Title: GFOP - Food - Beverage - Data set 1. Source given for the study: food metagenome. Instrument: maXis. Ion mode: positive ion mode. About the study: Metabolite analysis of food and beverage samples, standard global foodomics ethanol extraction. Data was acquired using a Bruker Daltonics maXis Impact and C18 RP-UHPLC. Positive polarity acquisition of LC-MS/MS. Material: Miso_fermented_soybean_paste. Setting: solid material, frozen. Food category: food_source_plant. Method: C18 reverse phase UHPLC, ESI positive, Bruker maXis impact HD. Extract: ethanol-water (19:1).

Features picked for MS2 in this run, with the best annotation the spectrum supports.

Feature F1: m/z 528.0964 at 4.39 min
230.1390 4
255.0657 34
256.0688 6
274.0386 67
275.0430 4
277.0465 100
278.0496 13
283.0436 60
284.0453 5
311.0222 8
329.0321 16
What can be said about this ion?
No annotation.

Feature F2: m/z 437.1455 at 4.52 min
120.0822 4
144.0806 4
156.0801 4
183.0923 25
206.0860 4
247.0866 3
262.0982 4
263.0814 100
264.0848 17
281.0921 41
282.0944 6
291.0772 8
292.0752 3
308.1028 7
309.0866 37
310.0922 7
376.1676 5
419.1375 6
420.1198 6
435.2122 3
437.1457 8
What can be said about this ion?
C22H21N4O6+; most likely C22H20N4O6 as [M+H]+. No structure assigned.
Structure candidates for C22H20N4O6 [M+H]+, most likely first: NC(=O)CCC(NC(=O)c1cc2c([nH]c3ccccc32)c(-c2ccc(CO)o2)n1)C(=O)O (in silico) 0.22; other 0.78
Annotated peaks: 437.1457: precursor; 420.1198: C22H18N3O6+ loss of NH3; 419.1375: C22H19N4O5+ loss of H2O; 308.1028: C17H14N3O3+; 291.0772: C17H11N2O3+; 281.0921: C16H13N2O3+; 263.0814: C16H11N2O2+; 262.0982: C16H12N3O+; 183.0923: C12H11N2+

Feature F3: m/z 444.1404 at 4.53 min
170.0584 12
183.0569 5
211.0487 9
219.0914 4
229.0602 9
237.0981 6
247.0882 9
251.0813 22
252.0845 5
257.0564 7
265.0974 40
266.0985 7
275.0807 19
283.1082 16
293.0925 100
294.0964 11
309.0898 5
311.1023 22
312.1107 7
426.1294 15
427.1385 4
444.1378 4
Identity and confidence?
No annotation.

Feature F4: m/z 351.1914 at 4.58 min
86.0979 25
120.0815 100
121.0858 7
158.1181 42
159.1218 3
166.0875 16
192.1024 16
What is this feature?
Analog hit: Phe-C6:0 | CCCCCC(=O)NC(Cc1ccccc1)C(=O)O | [M+H]+ | delta +87.0320 | +C3H5NO2. That gives C18H26N2O5 ([M+H]+). The scaffold is a hypothesis.
Annotated peaks: 166.0875: C9H12NO2+; 158.1181: C8H16NO2+; 120.0815: C8H10N+

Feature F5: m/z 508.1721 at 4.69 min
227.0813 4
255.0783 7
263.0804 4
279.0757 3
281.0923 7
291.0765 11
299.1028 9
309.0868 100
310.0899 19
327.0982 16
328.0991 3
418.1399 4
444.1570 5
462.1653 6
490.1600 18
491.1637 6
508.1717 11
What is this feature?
C26H26N3O8+; most likely C26H25N3O8 as [M+H]+. No structure assigned.
Annotated peaks: 508.1717: precursor; 444.1570: C25H22N3O5+ loss of CH2O2 + H2O; 418.1399: C23H20N3O5+ loss of C3H6O3; 327.0982: C17H15N2O5+; 309.0868: C17H13N2O4+; 299.1028: C16H15N2O4+; 291.0765: C17H11N2O3+; 281.0923: C16H13N2O3+

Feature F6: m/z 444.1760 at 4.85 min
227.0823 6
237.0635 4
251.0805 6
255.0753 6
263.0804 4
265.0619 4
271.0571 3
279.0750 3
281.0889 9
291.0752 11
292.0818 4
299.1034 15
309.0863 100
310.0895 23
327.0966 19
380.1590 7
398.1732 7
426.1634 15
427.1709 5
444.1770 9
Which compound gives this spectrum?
C22H26N3O7+; most likely C22H25N3O7 as [M+H]+. No structure assigned.
Annotated peaks: 444.1770: precursor; 398.1732: C21H24N3O5+ loss of CH2O2; 309.0863: C14H15NO7+•; 299.1034: C16H15N2O4+; 291.0752: C14H13NO6+•; 265.0619: C15H9N2O3+; 227.0823: C13H11N2O2+

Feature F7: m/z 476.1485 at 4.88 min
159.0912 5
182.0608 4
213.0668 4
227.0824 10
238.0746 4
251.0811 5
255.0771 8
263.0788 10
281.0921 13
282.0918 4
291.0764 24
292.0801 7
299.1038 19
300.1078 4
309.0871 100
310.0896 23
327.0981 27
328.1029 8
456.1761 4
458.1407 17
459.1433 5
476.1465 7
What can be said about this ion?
C22H26N3O7S+; most likely C22H25N3O7S as [M+H]+. No structure assigned.
Annotated peaks: 476.1465: precursor; 458.1407: C22H24N3O6S+ loss of H2O; 327.0981: C17H15N2O5+; 309.0871: C17H13N2O4+; 299.1038: C16H15N2O4+; 291.0764: C17H11N2O3+; 281.0921: C16H13N2O3+; 255.0771: C14H11N2O3+; 227.0824: C13H11N2O2+

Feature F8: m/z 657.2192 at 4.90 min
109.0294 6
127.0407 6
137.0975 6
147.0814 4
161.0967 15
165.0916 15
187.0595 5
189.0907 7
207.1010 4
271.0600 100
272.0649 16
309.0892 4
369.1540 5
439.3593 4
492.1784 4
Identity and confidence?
Not annotated.
